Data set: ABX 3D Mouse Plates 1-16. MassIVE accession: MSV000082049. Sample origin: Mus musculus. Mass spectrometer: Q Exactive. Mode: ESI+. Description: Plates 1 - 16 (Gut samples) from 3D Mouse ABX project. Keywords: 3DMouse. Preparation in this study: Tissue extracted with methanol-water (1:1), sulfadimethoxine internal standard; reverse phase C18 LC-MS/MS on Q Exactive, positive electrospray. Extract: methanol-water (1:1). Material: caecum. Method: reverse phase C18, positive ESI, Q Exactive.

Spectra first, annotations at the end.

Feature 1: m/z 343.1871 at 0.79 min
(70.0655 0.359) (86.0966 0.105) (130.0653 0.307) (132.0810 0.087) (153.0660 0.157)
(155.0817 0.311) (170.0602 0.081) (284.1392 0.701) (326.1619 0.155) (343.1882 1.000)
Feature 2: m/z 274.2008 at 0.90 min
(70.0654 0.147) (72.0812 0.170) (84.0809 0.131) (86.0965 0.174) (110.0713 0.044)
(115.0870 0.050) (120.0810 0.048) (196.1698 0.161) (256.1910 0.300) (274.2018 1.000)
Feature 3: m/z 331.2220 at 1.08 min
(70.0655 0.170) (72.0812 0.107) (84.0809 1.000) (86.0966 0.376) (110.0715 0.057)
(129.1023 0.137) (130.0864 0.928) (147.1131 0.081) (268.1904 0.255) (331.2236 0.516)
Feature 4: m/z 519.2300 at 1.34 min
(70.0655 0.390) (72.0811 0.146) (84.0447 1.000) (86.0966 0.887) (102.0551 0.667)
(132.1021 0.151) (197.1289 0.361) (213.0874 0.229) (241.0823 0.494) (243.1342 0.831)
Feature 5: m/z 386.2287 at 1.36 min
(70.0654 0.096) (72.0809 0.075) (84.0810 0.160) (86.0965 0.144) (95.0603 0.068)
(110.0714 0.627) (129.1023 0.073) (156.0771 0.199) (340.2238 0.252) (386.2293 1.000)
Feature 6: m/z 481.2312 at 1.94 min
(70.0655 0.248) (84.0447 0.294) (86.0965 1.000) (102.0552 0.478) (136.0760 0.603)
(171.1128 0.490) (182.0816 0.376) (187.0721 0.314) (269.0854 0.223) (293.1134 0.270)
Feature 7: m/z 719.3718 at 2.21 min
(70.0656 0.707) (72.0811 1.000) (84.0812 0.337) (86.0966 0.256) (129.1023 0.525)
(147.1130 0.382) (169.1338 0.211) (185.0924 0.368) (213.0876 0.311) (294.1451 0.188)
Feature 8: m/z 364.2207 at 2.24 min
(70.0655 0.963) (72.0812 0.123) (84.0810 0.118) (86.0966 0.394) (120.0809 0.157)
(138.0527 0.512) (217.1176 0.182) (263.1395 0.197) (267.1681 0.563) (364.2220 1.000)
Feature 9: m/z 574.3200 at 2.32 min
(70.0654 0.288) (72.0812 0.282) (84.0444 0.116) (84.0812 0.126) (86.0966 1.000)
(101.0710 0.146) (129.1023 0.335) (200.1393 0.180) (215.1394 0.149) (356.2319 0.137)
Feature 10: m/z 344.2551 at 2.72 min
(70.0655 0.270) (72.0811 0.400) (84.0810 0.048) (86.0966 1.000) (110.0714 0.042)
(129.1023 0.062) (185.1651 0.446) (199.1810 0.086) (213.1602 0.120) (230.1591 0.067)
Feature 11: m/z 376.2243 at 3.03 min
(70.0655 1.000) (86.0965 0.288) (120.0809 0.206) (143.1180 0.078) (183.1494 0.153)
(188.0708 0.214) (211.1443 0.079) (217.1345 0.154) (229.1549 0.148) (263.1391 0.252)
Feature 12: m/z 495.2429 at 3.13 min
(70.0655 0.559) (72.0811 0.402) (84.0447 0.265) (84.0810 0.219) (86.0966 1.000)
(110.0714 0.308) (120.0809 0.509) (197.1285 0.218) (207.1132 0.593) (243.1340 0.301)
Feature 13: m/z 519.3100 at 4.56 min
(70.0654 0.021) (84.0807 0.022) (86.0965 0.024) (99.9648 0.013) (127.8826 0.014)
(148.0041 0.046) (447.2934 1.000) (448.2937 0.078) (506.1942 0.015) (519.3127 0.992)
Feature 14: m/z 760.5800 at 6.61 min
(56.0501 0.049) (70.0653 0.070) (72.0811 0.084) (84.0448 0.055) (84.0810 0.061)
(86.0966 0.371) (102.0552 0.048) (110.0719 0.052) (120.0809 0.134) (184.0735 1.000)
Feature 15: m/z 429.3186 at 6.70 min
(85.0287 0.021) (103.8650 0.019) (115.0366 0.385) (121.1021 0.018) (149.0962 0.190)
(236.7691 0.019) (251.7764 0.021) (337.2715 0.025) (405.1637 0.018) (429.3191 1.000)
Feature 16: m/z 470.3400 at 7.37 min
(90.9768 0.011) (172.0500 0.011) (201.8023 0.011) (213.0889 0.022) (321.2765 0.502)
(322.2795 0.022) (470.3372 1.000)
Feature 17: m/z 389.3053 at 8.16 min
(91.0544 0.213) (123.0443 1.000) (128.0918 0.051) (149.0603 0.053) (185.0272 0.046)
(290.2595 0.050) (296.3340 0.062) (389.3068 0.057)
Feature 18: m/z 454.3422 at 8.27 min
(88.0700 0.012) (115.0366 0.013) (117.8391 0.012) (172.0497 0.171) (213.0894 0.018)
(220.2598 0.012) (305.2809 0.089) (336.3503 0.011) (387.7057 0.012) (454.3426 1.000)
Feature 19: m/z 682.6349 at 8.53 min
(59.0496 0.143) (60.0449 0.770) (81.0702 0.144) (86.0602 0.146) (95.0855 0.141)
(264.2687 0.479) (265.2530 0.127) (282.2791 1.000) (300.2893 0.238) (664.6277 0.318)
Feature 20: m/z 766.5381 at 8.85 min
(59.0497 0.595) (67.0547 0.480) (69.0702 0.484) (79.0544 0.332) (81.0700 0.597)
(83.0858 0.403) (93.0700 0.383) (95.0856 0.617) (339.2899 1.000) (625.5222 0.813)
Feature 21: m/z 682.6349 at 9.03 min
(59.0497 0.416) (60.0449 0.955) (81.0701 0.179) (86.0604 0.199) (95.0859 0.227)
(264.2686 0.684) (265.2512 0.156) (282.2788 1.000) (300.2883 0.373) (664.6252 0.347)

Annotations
1 (343.1871): Ion C17H23N6O2+, likely [M+H]+ of C17H22N6O2; structure open.
Peaks: m/z 343.1882 C17H23N6O2+ precursor | m/z 326.1619 C17H20N5O2+ (NH3 lost) | m/z 284.1392 C16H18N3O2+ (CH5N3 lost) | m/z 170.0602 C11H8NO+ (C6H15N5O lost) | m/z 155.0817 C7H11N2O2+ (C10H12N4 lost) | m/z 153.0660 C7H9N2O2+ (C10H14N4 lost) | m/z 132.0810 C9H10N+ | m/z 130.0653 C9H8N+ | m/z 86.0966 C5H12N+ | m/z 70.0655 C4H8N+
Candidates for C17H22N6O2 [M+H]+, with the chance of each: 0.50 NC(N)=NCCCC1NC(=O)C(Cc2c[nH]c3ccccc23)NC1=O | 0.50 none of these
2 (274.2008): The ion is C14H28NO4+.
Peaks: m/z 274.2018 C14H28NO4+ precursor | m/z 256.1910 C14H26NO3+ (H2O lost) | m/z 196.1698 C12H22NO+ (C2H6O3 lost) | m/z 120.0810 C8H10N+ (C6H18O4 lost) | m/z 86.0965 C5H12N+ (C9H16O4 lost) | m/z 84.0809 C5H10N+ (C9H18O4 lost) | m/z 72.0812 C4H10N+ | m/z 70.0654 C4H8N+
3 (331.2220): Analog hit: Lys-C8:0 | CCCCCCCC(=O)NC(CCCCN)C(=O)O | [M+H]+ | delta +58.0055 | +C2H2O2. (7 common, 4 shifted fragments) Likely C16H30N2O5, observed as [M+H]+. Treat the relationship as a lead only.
Peaks: m/z 331.2236 C16H31N2O5+ precursor | m/z 268.1904 C15H26NO3+ (CH5NO2 lost) | m/z 147.1131 C6H15N2O2+ (C10H16O3 lost) | m/z 130.0864 C6H12NO2+ | m/z 86.0966 C5H12N+ | m/z 84.0809 C5H10N+ | m/z 72.0812 C4H10N+ | m/z 70.0655 C4H8N+
4 (519.2300): Ion C21H35N4O11+, likely [M+H]+ of C21H34N4O11; structure open.
Peaks: m/z 243.1342 C11H19N2O4+ | m/z 241.0823 C10H13N2O5+ | m/z 213.0874 C9H13N2O4+ | m/z 197.1289 C10H17N2O2+ | m/z 132.1021 C6H14NO2+ | m/z 102.0551 C4H8NO2+ | m/z 86.0966 C5H12N+ | m/z 84.0447 C4H6NO+ | m/z 72.0811 C4H10N+ | m/z 70.0655 C4H8N+
Candidates for C21H34N4O11 [M+H]+, with the chance of each: 0.09 CC(C)CC(NC(=O)C(CCC(=O)O)NC(=O)C(CCC(=O)O)NC(=O)C(N)CCC(=O)O)C(=O)O (in silico) | 0.06 CCC(C)C(NC(=O)C(CCC(=O)O)NC(=O)C(CCC(=O)O)NC(=O)C(N)CCC(=O)O)C(=O)O (in silico) | 0.85 none of these
5 (386.2287): Best ion formula, uncertain: C18H32N3O6+. Likely class: Carboxylic acids and derivatives.
Peaks: m/z 386.2293 C18H32N3O6+ precursor | m/z 340.2238 C17H30N3O4+ (CH2O2 lost) | m/z 156.0771 C6H10N3O2+ | m/z 110.0714 C5H8N3+ | m/z 95.0603 C5H7N2+ | m/z 86.0965 C5H12N+ | m/z 84.0810 C5H10N+ | m/z 72.0809 C4H10N+ | m/z 70.0654 C4H8N+
6 (481.2312): Ion C22H33N4O8+, likely [M+H]+ of C22H32N4O8; structure open. Likely class: Polypeptides.
Peaks: m/z 293.1134 C14H17N2O5+ (C8H16N2O3 lost) | m/z 187.0721 C7H11N2O4+ | m/z 182.0816 C9H12NO3+ | m/z 171.1128 C8H15N2O2+ | m/z 136.0760 C8H10NO+ | m/z 102.0552 C4H8NO2+ | m/z 86.0965 C5H12N+ | m/z 84.0447 C4H6NO+ | m/z 70.0655 C4H8N+
Candidates for C22H32N4O8 [M+H]+, with the chance of each: 0.12 CC(C)CC(N)C(=O)NCC(=O)NC(CCC(=O)O)C(=O)NC(Cc1ccc(O)cc1)C(=O)O (in silico) | 0.04 CCC(C)C(N)C(=O)NCC(=O)NC(CCC(=O)O)C(=O)NC(Cc1ccc(O)cc1)C(=O)O (in silico) | 0.84 none of these
7 (719.3718): Ion C33H51N8O10+, likely [M+H]+ of C33H50N8O10; structure open. Likely class: Polypeptides.
Peaks: m/z 294.1451 C14H20N3O4+ | m/z 185.0924 C8H13N2O3+ | m/z 169.1338 C9H17N2O+ | m/z 147.1130 C6H15N2O2+ | m/z 86.0966 C5H12N+ | m/z 84.0812 C5H10N+ | m/z 72.0811 C4H10N+ | m/z 70.0656 C4H8N+
Candidates for C33H50N8O10 [M+H]+, with the chance of each: 0.17 CC(C)C(NC(=O)C1CCCN1C(=O)C(N)CC(=O)O)C(=O)NC(CC(N)=O)C(=O)NC(Cc1ccccc1)C(=O)NC(CCCCN)C(=O)O (in silico) | 0.83 none of these
8 (364.2207): Ion C17H31N3NaO4+, likely [M+Na]+ of C17H31N3O4; structure open.
Peaks: m/z 364.2220 C17H31N3NaO4+ precursor | m/z 267.1681 C12H24N2NaO3+ (C5H7NO lost) | m/z 263.1395 C14H19N2O3+ (C3H12NNaO lost) | m/z 217.1176 C9H17N2O4+ (C8H14NNa lost) | m/z 138.0527 C5H9NNaO2+ | m/z 120.0809 C8H10N+ | m/z 86.0966 C5H12N+ | m/z 84.0810 C5H10N+ | m/z 72.0812 C4H10N+ | m/z 70.0655 C4H8N+
Candidates for C17H31N3O4 [M+Na]+, with the chance of each: 0.06 Ile-Leu-Pro, CCC(C)C(N)C(=O)NC(CC(C)C)C(=O)N1CCCC1C(=O)O | 0.05 Ile-Ile-Pro, CCC(C)C(N)C(=O)NC(C(=O)N1CCCC1C(=O)O)C(C)CC | 0.89 none of these
9 (574.3200): The ion is C24H44N7O9+. This ion alone may not settle the call.
Peaks: m/z 356.2319 C18H32N2O5+• | m/z 215.1394 C10H19N2O3+ | m/z 200.1393 C9H18N3O2+ | m/z 101.0710 C4H9N2O+ | m/z 86.0966 C5H12N+ | m/z 84.0812 C5H10N+ | m/z 84.0444 C4H6NO+ | m/z 72.0812 C4H10N+ | m/z 70.0654 C4H8N+
10 (344.2551): Ion C17H34N3O4+, likely [M+H]+ of C17H33N3O4; structure open.
Peaks: m/z 213.1602 C11H21N2O2+ (C6H13NO2 lost) | m/z 199.1810 C11H23N2O+ (C6H11NO3 lost) | m/z 185.1651 C10H21N2O+ (C7H13NO3 lost) | m/z 110.0714 C5H8N3+ | m/z 86.0966 C5H12N+ | m/z 84.0810 C5H10N+ | m/z 72.0811 C4H10N+ | m/z 70.0655 C4H8N+
11 (376.2243): Ion C20H30N3O4+, likely [M+H]+ of C20H29N3O4; structure open.
Peaks: m/z 263.1391 C14H19N2O3+ (C6H11NO lost) | m/z 229.1549 C11H21N2O3+ (C9H9NO lost) | m/z 217.1345 C13H17N2O+ (C7H13NO3 lost) | m/z 211.1443 C11H19N2O2+ (C9H11NO2 lost) | m/z 188.0708 C11H10NO2+ (C9H20N2O2 lost) | m/z 183.1494 C10H19N2O+ (C10H11NO3 lost) | m/z 143.1180 C7H15N2O+ | m/z 120.0809 C8H10N+ | m/z 86.0965 C5H12N+ | m/z 70.0655 C4H8N+
12 (495.2429): Ion C23H35N4O8+, likely [M+H]+ of C23H34N4O8; structure open. Likely class: Polypeptides.
Peaks: m/z 243.1340 C11H19N2O4+ | m/z 207.1132 C11H15N2O2+ | m/z 197.1285 C10H17N2O2+ | m/z 120.0809 C8H10N+ | m/z 110.0714 C5H8N3+ | m/z 86.0966 C5H12N+ | m/z 84.0810 C5H10N+ | m/z 84.0447 C4H6NO+ | m/z 72.0811 C4H10N+ | m/z 70.0655 C4H8N+
Candidates for C23H34N4O8 [M+H]+, with the chance of each: 0.12 CC(C)CC(NC(=O)C(CCC(=O)O)NC(=O)C(Cc1ccccc1)NC(=O)C(N)CO)C(=O)O (in silico) | 0.05 CCC(C)C(NC(=O)C(CCC(=O)O)NC(=O)C(Cc1ccccc1)NC(=O)C(N)CO)C(=O)O (in silico) | 0.83 none of these
13 (519.3100): Unknown.
14 (760.5800): Ion C42H83NO8P+, likely [M+H]+ of C42H82NO8P; structure open.
Peaks: m/z 184.0735 C5H15NO4P+ | m/z 120.0809 C8H10N+ | m/z 102.0552 C4H8NO2+ | m/z 86.0966 C5H12N+ | m/z 84.0810 C5H10N+ | m/z 84.0448 C4H6NO+ | m/z 72.0811 C4H10N+ | m/z 70.0653 C4H8N+ | m/z 56.0501 C3H6N+
15 (429.3186): Ion C22H46NaO6+, likely [M+Na]+ of C22H46O6; structure open.
Peaks: m/z 429.3191 C22H46NaO6+ precursor | m/z 337.2715 C19H38NaO3+ (C3H8O3 lost) | m/z 149.0962 C10H13O+ | m/z 121.1021 C9H13+ | m/z 115.0366 C3H8NaO3+ | m/z 85.0287 C4H5O2+
16 (470.3400): No confident match or formula.
17 (389.3053): The ion is C25H41O3+.
Peaks: m/z 389.3068 C25H41O3+ precursor | m/z 149.0603 C9H9O2+ | m/z 123.0443 C7H7O2+ | m/z 91.0544 C7H7+
18 (454.3422): Not annotated.
19 (682.6349): Ion C42H84NO5+, likely [M+H]+ of C42H83NO5; structure open. Likely class: Sphingolipids.
Peaks: m/z 664.6277 C42H82NO4+ (H2O lost) | m/z 300.2893 C18H38NO2+ | m/z 282.2791 C18H36NO+ | m/z 265.2530 C18H33O+ | m/z 264.2687 C18H34N+ | m/z 95.0855 C7H11+ | m/z 86.0602 C4H8NO+ | m/z 81.0702 C6H9+ | m/z 60.0449 C2H6NO+ | m/z 59.0496 C3H7O+
20 (766.5381): The ion is C43H77NO8P+. Likely class: Glycerophospholipids.
Peaks: m/z 625.5222 C41H69O4+ (C2H8NO4P lost) | m/z 339.2899 C21H39O3+ | m/z 95.0856 C7H11+ | m/z 93.0700 C7H9+ | m/z 83.0858 C6H11+ | m/z 81.0700 C6H9+ | m/z 79.0544 C6H7+ | m/z 69.0702 C5H9+ | m/z 67.0547 C5H7+ | m/z 59.0497 C3H7O+
21 (682.6349): Ion C42H84NO5+, likely [M+H]+ of C42H83NO5; structure open. Likely class: Sphingolipids.
Peaks: m/z 664.6252 C42H82NO4+ (H2O lost) | m/z 282.2788 C18H36NO+ | m/z 264.2686 C18H34N+ | m/z 95.0859 C7H11+ | m/z 86.0604 C4H8NO+ | m/z 81.0701 C6H9+ | m/z 60.0449 C2H6NO+ | m/z 59.0497 C3H7O+
